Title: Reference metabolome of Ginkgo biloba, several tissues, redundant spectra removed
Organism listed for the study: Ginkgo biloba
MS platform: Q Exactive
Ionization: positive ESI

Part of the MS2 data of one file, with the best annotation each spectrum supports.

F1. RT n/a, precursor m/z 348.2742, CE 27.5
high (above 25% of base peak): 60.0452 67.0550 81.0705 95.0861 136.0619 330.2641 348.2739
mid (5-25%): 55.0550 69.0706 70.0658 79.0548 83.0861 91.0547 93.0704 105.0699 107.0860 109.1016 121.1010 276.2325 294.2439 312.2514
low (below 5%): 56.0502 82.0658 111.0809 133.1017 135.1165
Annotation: Ion C18H38NO5+, likely [M+H]+ of C18H37NO5; structure open. Confidence 0.97.
Peak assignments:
- 348.2739: C18H38NO5+ (precursor)
- 330.2641: C18H36NO4+ (loss of H2O)
- 294.2439: C18H32NO2+ (loss of 3 H2O)
- 276.2325: C18H30NO+ (loss of H8O4)
- 135.1165: C10H15+
- 133.1017: C10H13+
- 121.1010: C9H13+
- 111.0809: C7H11O+
- 109.1016: C8H13+
- 107.0860: C8H11+
- 105.0699: C8H9+
- 95.0861: C7H11+
- 93.0704: C7H9+
- 91.0547: C7H7+
- 83.0861: C6H11+
- 82.0658: C5H8N+
- 81.0705: C6H9+
- 79.0548: C6H7+
- 70.0658: C4H8N+
- 69.0706: C5H9+
- 67.0550: C5H7+
- 60.0452: C2H6NO+
- 56.0502: C3H6N+
- 55.0550: C4H7+

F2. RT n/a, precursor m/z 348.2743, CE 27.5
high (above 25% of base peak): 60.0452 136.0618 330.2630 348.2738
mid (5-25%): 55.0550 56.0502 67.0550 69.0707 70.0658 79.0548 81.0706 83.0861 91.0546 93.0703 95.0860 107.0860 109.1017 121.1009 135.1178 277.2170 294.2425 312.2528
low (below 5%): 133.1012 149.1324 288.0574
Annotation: Ion C18H38NO5+, likely [M+H]+ of C18H37NO5; structure open. Confidence 0.96.
Peak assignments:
- 348.2738: C18H38NO5+ (precursor)
- 312.2528: C18H34NO3+ (loss of 2 H2O)
- 294.2425: C18H32NO2+ (loss of 3 H2O)
- 277.2170: C18H29O2+ (loss of H9NO3)
- 149.1324: C11H17+
- 135.1178: C10H15+
- 133.1012: C10H13+
- 121.1009: C9H13+
- 109.1017: C8H13+
- 107.0860: C8H11+
- 95.0860: C7H11+
- 93.0703: C7H9+
- 91.0546: C7H7+
- 83.0861: C6H11+
- 81.0706: C6H9+
- 79.0548: C6H7+
- 70.0658: C4H8N+
- 69.0707: C5H9+
- 67.0550: C5H7+
- 60.0452: C2H6NO+
- 56.0502: C3H6N+
- 55.0550: C4H7+

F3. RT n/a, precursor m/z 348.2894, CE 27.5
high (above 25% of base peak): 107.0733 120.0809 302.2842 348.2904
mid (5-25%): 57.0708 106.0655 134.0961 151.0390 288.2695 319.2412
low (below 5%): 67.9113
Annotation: Composition C22H38NO2+; not identified further. Likely class: Carboxylic acids and derivatives. Confidence 0.99.
Peak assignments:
- 348.2904: C22H38NO2+ (precursor)
- 302.2842: C21H36N+ (loss of CH2O2)
- 288.2695: C20H34N+ (loss of C2H4O2)
- 134.0961: C9H12N+
- 120.0809: C8H10N+
- 107.0733: C7H9N+•
- 106.0655: C7H8N+
- 57.0708: C4H9+

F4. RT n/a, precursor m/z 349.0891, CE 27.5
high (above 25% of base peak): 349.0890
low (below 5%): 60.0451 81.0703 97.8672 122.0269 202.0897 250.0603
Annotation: No confident match or formula.

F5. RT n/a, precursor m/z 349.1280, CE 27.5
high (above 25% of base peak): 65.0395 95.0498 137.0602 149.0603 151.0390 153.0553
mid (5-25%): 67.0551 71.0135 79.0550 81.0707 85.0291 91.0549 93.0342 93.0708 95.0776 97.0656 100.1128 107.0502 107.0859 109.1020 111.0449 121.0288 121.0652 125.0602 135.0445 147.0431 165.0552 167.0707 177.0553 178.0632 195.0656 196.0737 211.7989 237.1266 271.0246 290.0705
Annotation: Ion C18H21O7+, likely [M+H]+ of C18H20O7; structure open. Confidence 0.94.
Chance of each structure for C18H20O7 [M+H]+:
- COc1cc(C(=O)C(CO)Oc2c(OC)cccc2OC)ccc1O (in silico), p=0.09
- COc1cc(C(=O)C(CO)Oc2ccc(CO)cc2OC)ccc1O (in silico), p=0.04
- none of these, p=0.87
Peak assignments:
- 196.0737: C10H12O4+•
- 195.0656: C10H11O4+
- 178.0632: C10H10O3+•
- 177.0553: C10H9O3+
- 167.0707: C9H11O3+
- 165.0552: C9H9O3+
- 153.0553: C8H9O3+
- 151.0390: C8H7O3+
- 149.0603: C9H9O2+
- 137.0602: C8H9O2+
- 135.0445: C8H7O2+
- 125.0602: C7H9O2+
- 121.0652: C8H9O+
- 121.0288: C7H5O2+
- 111.0449: C6H7O2+
- 109.1020: C8H13+
- 107.0859: C8H11+
- 107.0502: C7H7O+
- 97.0656: C6H9O+
- 95.0498: C6H7O+
- 93.0708: C7H9+
- 93.0342: C6H5O+
- 91.0549: C7H7+
- 85.0291: C4H5O2+
- 81.0707: C6H9+
- 79.0550: C6H7+
- 71.0135: C3H3O2+
- 67.0551: C5H7+
- 65.0395: C5H5+

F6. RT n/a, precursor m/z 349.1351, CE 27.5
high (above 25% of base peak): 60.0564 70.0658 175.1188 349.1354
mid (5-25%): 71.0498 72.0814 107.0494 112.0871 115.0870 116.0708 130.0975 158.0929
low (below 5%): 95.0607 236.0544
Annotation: Ion C12H21N4O8+, likely [M+H]+ of C12H20N4O8; structure open. Likely class: Carboxylic acids and derivatives. Confidence 0.98.
Chance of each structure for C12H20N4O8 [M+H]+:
- N=C(N)NCCCC(NC(=O)C(O)(CC(=O)O)CC(=O)O)C(=O)O, p=0.17
- NC(N)=NCCCC(N)C(=O)OC(=O)CC(O)(CC(=O)O)C(=O)O, p=0.04
- N2-(2-Carboxymethyl-2-hydroxysuccinoyl)arginine, COC(=O)C(O)(CC(=O)O)C(=O)NC(CCCNC(=N)N)C(=O)O, p=0.03
- none of these, p=0.76
Peak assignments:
- 349.1354: C12H21N4O8+ (precursor)
- 175.1188: C6H15N4O2+
- 158.0929: C6H12N3O2+
- 130.0975: C5H12N3O+
- 116.0708: C5H10NO2+
- 115.0870: C5H11N2O+
- 112.0871: C5H10N3+
- 107.0494: C7H7O+
- 95.0607: C5H7N2+
- 72.0814: C4H10N+
- 71.0498: C4H7O+
- 70.0658: C4H8N+

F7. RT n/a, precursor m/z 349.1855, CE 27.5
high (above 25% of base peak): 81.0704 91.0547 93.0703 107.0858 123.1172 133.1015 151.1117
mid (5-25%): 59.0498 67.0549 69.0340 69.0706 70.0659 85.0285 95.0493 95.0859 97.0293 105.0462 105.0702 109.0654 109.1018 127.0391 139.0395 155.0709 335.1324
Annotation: Ion C16H29O8+, likely [M+H]+ of C16H28O8; structure open. Confidence 0.94.
Peak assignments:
- 155.0709: C8H11O3+
- 151.1117: C10H15O+
- 139.0395: C7H7O3+
- 133.1015: C10H13+
- 127.0391: C6H7O3+
- 123.1172: C9H15+
- 109.1018: C8H13+
- 109.0654: C7H9O+
- 107.0858: C8H11+
- 105.0702: C8H9+
- 97.0293: C5H5O2+
- 95.0859: C7H11+
- 95.0493: C6H7O+
- 93.0703: C7H9+
- 91.0547: C7H7+
- 85.0285: C4H5O2+
- 81.0704: C6H9+
- 69.0706: C5H9+
- 69.0340: C4H5O+
- 67.0549: C5H7+
- 59.0498: C3H7O+

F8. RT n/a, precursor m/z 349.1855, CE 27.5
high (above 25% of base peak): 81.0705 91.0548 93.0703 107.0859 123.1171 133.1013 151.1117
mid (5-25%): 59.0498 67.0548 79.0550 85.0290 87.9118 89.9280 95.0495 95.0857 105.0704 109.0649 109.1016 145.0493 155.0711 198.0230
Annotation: Ion C16H29O8+, likely [M+H]+ of C16H28O8; structure open. Confidence 0.94.
Peak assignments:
- 155.0711: C8H11O3+
- 151.1117: C10H15O+
- 145.0493: C6H9O4+
- 133.1013: C10H13+
- 123.1171: C9H15+
- 109.1016: C8H13+
- 109.0649: C7H9O+
- 107.0859: C8H11+
- 105.0704: C8H9+
- 95.0857: C7H11+
- 95.0495: C6H7O+
- 93.0703: C7H9+
- 91.0548: C7H7+
- 85.0290: C4H5O2+
- 81.0705: C6H9+
- 79.0550: C6H7+
- 67.0548: C5H7+
- 59.0498: C3H7O+
